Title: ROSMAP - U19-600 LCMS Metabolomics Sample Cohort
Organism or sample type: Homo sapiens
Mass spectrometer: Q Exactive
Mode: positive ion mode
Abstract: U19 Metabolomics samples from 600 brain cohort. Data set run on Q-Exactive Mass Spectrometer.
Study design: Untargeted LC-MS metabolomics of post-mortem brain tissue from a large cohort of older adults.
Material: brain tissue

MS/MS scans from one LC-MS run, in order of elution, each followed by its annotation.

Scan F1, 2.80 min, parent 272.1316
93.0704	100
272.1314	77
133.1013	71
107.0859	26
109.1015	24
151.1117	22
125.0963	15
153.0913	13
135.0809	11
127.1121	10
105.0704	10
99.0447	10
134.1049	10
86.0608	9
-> Composition C13H22NO3S+; not identified further. Estimated probability 0.96.
Annotated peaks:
86.0608 C4H8NO+
93.0704 C7H9+
99.0447 C5H7O2+
105.0704 C8H9+
107.0859 C8H11+
109.1015 C8H13+
125.0963 C8H13O+
127.1121 C8H15O+
133.1013 C10H13+
135.0809 C9H11O+
151.1117 C10H15O+
153.0913 C9H13O2+
272.1314 C13H22NO3S+ (precursor)

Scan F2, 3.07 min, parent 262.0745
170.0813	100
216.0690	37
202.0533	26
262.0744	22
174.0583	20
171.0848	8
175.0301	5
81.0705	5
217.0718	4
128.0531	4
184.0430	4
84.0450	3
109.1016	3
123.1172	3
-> Composition C10H16NO5S+; not identified further. Class: Carboxylic acids and derivatives. Estimated probability 0.97.
Annotated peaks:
81.0705 C6H9+
170.0813 C8H12NO3+
174.0583 C7H12NO2S+
202.0533 C8H12NO3S+
216.0690 C9H14NO3S+
262.0744 C10H16NO5S+ (precursor)
Structure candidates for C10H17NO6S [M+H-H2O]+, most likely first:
O=C(O)CCCC(NC(CCS)C(=O)O)C(=O)O, p=6%
CSCCC(NC(CCC(=O)O)C(=O)O)C(=O)O, p=4%
other, p=90%

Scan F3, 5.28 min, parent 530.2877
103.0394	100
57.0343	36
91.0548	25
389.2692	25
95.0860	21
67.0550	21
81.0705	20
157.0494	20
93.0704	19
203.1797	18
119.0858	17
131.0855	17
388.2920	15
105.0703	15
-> Composition C26H45NO8P+; not identified further. Class: Glycerophospholipids. Estimated probability 0.92.
Annotated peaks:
57.0343 C3H5O+
67.0550 C5H7+
81.0705 C6H9+
91.0548 C7H7+
93.0704 C7H9+
95.0860 C7H11+
103.0394 C4H7O3+
105.0703 C8H9+
119.0858 C9H11+
131.0855 C10H11+
157.0494 C7H9O4+
203.1797 C15H23+
389.2692 C24H37O4+

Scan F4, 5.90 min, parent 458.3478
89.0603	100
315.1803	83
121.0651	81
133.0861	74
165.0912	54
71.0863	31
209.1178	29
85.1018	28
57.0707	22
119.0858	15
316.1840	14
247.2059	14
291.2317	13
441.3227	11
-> Composition C25H48NO6+; not identified further. Class: Benzene and substituted derivatives. Estimated probability 1.00.
Annotated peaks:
57.0707 C4H9+
71.0863 C5H11+
85.1018 C6H13+
119.0858 C9H11+
121.0651 C8H9O+
165.0912 C10H13O2+
209.1178 C12H17O3+
247.2059 C17H27O+
315.1803 C16H27O6+
441.3227 C25H45O6+

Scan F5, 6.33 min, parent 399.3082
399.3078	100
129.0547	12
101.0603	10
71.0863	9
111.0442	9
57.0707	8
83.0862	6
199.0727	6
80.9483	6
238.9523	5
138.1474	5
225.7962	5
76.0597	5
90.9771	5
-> Likely formula C21H44O5 ([M+Na]+, ion C21H44NaO5+). Class: Organooxygen compounds. This ion alone may not settle the call. Estimated probability 0.92.
Annotated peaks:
57.0707 C4H9+
71.0863 C5H11+
83.0862 C6H11+
101.0603 C5H9O2+
111.0442 C6H7O2+
129.0547 C6H9O3+
399.3078 C21H44NaO5+ (precursor)

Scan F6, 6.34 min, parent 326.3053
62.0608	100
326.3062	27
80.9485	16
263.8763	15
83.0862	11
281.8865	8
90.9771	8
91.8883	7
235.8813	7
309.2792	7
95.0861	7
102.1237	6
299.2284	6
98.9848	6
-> N-acylethanolamine; NAE 18:1; C20H39NO2; [M+H]+. Double-bond position and branching are not determined.
Annotated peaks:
62.0608 C2H8NO+
83.0862 C6H11+
95.0861 C7H11+
309.2792 C20H37O2+
326.3062 C20H40NO2+ (precursor)
